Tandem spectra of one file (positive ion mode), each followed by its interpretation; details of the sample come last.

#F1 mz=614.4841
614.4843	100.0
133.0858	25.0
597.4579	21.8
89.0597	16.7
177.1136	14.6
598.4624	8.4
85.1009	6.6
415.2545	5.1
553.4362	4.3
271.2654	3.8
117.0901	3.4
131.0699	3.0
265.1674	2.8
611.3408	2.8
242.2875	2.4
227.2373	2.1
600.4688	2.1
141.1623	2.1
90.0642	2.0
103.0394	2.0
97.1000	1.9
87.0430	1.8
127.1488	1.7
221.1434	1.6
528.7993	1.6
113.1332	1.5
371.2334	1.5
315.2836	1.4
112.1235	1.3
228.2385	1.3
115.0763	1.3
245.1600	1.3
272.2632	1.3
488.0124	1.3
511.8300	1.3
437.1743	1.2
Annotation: Ion formula C31H68NO10+; adduct and structure open. Class: Organooxygen compounds. Estimated probability 0.98. tR 7.0 min.
Assigned peaks: 85.1009: C6H13+; 87.0430: C4H7O2+; 89.0597: C4H9O2+; 97.1000: C7H13+; 103.0394: C4H7O3+; 113.1332: C8H17+; 117.0901: C6H13O2+; 127.1488: C9H19+; 131.0699: C6H11O3+; 227.2373: C15H31O+; 265.1674: C15H23NO3+•; 415.2545: C18H39O10+; 597.4579: C31H65O10+ (loss of NH3); 614.4843: C31H68NO10+ precursor

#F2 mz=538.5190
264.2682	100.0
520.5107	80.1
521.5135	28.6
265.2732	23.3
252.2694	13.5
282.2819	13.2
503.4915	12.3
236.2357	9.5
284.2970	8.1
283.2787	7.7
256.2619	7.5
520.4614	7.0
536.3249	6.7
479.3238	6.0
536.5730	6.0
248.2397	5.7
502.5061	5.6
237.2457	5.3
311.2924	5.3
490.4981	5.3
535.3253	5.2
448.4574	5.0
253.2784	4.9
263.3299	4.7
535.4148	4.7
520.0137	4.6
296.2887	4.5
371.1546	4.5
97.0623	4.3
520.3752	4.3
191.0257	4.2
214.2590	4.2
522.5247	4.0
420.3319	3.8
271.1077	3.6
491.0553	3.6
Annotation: Tentative: Cer 18:1;O2/16:0 (C34H67NO3, [M+H]+). Compound class: ceramide. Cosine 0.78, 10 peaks. tR 9.9 min.
Assigned peaks: 252.2694: C17H34N+; 256.2619: C16H34NO+; 264.2682: C18H34N+; 490.4981: C33H64NO+ (loss of CH4O2); 520.5107: C34H66NO2+ (loss of H2O)

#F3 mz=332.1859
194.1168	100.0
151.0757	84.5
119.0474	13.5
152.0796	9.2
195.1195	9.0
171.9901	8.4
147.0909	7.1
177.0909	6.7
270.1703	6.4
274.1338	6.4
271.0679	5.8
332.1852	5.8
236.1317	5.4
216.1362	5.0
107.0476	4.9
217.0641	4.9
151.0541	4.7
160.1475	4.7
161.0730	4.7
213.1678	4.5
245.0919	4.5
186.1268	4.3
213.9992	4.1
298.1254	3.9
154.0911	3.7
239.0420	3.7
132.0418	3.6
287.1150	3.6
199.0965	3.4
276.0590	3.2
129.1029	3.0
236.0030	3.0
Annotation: Ion formula C19H26NO4+; adduct and structure open. Estimated probability 0.92. tR 2.7 min.
Assigned peaks: 151.0541: C12H7+; 151.0757: C9H11O2+; 177.0909: C11H13O2+; 186.1268: C13H16N+; 194.1168: C11H16NO2+; 332.1852: C19H26NO4+ precursor

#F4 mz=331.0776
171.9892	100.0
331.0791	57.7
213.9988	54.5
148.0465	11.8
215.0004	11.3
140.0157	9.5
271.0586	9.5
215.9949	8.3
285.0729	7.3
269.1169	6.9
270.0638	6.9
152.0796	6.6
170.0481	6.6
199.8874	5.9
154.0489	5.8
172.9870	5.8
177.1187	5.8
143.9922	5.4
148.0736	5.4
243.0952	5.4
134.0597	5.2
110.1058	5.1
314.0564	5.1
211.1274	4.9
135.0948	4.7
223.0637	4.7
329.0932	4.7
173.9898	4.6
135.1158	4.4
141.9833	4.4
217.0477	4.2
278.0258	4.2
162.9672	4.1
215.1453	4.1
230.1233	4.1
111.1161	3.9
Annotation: Likely formula C13H18N2O4S2 ([M+H]+, ion C13H19N2O4S2+). Class: Carboxylic acids and derivatives. Estimated probability 0.92. tR 2.6 min.
Assigned peaks: 134.0597: C8H8NO+; 135.0948: C5H15N2S+; 135.1158: C10H15+; 140.0157: C6H6NOS+; 154.0489: C7H8NO3+; 170.0481: C4H12NO4S+; 171.9892: C6H6NOS2+; 213.9988: C8H8NO2S2+; 285.0729: C12H17N2O2S2+ (loss of CH2O2); 331.0791: C13H19N2O4S2+ precursor

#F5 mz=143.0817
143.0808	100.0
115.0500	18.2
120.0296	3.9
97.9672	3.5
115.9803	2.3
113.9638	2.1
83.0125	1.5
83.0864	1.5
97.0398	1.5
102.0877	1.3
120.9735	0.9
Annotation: Likely formula C6H10N2O2 ([M+H]+, ion C6H11N2O2+). Estimated probability 0.92. tR 0.5 min.
Candidates for C6H10N2O2 [M+H]+, with the chance of each: 4-ethoxy-3-methyl-2H-1,2,6-oxadiazine, CCOC1=C(C)NON=C1: 0.14; not listed: 0.86
Assigned peaks: 83.0125: C4H3O2+ (loss of C2H8N2); 97.0398: C4H5N2O+ (loss of C2H6O); 115.0500: C4H7N2O2+ (loss of C2H4); 143.0808: C6H11N2O2+ precursor

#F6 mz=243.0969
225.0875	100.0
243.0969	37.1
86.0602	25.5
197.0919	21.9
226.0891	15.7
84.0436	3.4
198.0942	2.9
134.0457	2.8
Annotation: Likely formula C10H14N2O5 ([M+H]+, ion C10H15N2O5+). Class: Carboxylic acids and derivatives. Estimated probability 0.96. tR 0.6 min.
Candidates for C10H14N2O5 [M+H]+, with the chance of each: O=C(O)CCC1NC(=O)C2CC(O)CN2C1=O (in silico): 0.21; not listed: 0.79
Assigned peaks: 86.0602: C4H8NO+; 197.0919: C9H13N2O3+ (loss of CH2O2); 225.0875: C10H13N2O4+ (loss of H2O); 243.0969: C10H15N2O5+ precursor

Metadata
Sample origin: Homo sapiens
MS platform: maXis impact HD
Preparation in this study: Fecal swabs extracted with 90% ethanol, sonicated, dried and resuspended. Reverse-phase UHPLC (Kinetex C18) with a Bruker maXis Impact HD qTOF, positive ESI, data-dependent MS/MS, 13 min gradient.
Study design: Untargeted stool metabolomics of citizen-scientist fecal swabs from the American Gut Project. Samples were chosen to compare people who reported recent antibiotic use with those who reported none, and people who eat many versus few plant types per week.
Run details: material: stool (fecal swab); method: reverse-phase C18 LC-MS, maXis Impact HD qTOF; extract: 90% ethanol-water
Dataset: American Gut Phase 1 - Metabolomics
Accession: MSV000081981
